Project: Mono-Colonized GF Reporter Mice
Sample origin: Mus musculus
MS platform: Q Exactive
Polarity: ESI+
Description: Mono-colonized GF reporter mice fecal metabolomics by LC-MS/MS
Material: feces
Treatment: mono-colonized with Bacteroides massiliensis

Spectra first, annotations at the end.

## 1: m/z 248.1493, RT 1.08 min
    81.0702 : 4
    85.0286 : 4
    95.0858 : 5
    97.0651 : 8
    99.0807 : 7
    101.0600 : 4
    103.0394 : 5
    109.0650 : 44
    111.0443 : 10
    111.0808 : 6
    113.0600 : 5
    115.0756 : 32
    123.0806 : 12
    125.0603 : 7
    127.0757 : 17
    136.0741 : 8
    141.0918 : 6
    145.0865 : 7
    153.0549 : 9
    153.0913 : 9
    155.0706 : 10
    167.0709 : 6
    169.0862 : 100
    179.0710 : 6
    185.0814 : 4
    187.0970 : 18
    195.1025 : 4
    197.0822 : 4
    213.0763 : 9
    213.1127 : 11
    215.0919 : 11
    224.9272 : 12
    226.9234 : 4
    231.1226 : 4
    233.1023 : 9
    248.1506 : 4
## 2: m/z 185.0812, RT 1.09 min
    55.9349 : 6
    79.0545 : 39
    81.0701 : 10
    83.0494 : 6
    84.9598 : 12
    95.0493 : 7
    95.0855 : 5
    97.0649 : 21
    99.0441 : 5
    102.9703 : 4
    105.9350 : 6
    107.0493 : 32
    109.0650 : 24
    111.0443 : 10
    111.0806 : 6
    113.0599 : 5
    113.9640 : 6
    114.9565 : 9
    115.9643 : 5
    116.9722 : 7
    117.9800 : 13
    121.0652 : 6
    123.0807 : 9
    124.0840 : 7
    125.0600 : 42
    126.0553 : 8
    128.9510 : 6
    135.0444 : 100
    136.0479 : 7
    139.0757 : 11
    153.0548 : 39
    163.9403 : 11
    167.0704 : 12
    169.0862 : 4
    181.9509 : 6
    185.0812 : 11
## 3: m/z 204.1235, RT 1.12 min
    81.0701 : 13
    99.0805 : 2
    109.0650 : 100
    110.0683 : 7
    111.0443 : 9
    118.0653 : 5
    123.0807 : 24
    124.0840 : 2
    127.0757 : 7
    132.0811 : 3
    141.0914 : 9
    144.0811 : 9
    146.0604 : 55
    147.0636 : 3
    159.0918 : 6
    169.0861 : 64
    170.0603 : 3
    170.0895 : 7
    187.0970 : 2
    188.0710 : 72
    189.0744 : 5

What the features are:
1 (248.1493): Ion C11H22NO5+, likely [M+NH4]+ of C11H18O5; structure open.
Annotated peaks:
248.1506 C11H22NO5+ (precursor)
231.1226 C11H19O5+ loss of NH3
213.1127 C11H17O4+ loss of H2O + NH3
195.1025 C11H15O3+ loss of 2 H2O + NH3
187.0970 C9H15O4+ loss of C2H7NO
185.0814 C9H13O4+ loss of C2H9NO
169.0862 C9H13O3+ loss of C2H9NO2
167.0709 C9H11O3+ loss of C2H11NO2
155.0706 C8H11O3+ loss of C3H11NO2
153.0913 C9H13O2+ loss of C2H9NO3
153.0549 C8H9O3+ loss of C3H13NO2
145.0865 C7H13O3+
141.0918 C8H13O2+
127.0757 C7H11O2+
125.0603 C7H9O2+
115.0756 C6H11O2+
113.0600 C6H9O2+
111.0808 C7H11O+
111.0443 C6H7O2+
109.0650 C7H9O+
103.0394 C4H7O3+
99.0807 C6H11O+
97.0651 C6H9O+
95.0858 C7H11+
81.0702 C6H9+
2 (185.0812): Ion formula C9H13O4+; adduct and structure open.
Annotated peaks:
185.0812 C9H13O4+ (precursor)
167.0704 C9H11O3+ loss of H2O
153.0548 C8H9O3+ loss of CH4O
139.0757 C8H11O2+ loss of CH2O2
135.0444 C8H7O2+ loss of CH6O2
125.0600 C7H9O2+ loss of C2H4O2
121.0652 C8H9O+ loss of CH2O2 + H2O
113.0599 C6H9O2+ loss of C3H4O2
111.0806 C7H11O+ loss of C2H2O3
111.0443 C6H7O2+ loss of C3H6O2
109.0650 C7H9O+ loss of C2H4O3
107.0493 C7H7O+ loss of C2H6O3
99.0441 C5H7O2+ loss of C4H6O2
97.0649 C6H9O+ loss of C3H4O3
95.0855 C7H11+ loss of C2H2O4
95.0493 C6H7O+ loss of C3H6O3
83.0494 C5H7O+
81.0701 C6H9+
79.0545 C6H7+
3 (204.1235): Ion C9H18NO4+, likely [M+NH4]+ of C9H14O4; structure open. Likely class: Lactones.
Annotated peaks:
169.0861 C9H13O3+ loss of H2O + NH3
141.0914 C8H13O2+ loss of CH5NO2
127.0757 C7H11O2+ loss of C2H7NO2
111.0443 C6H7O2+ loss of C3H11NO2
109.0650 C7H9O+ loss of C2H9NO3
81.0701 C6H9+
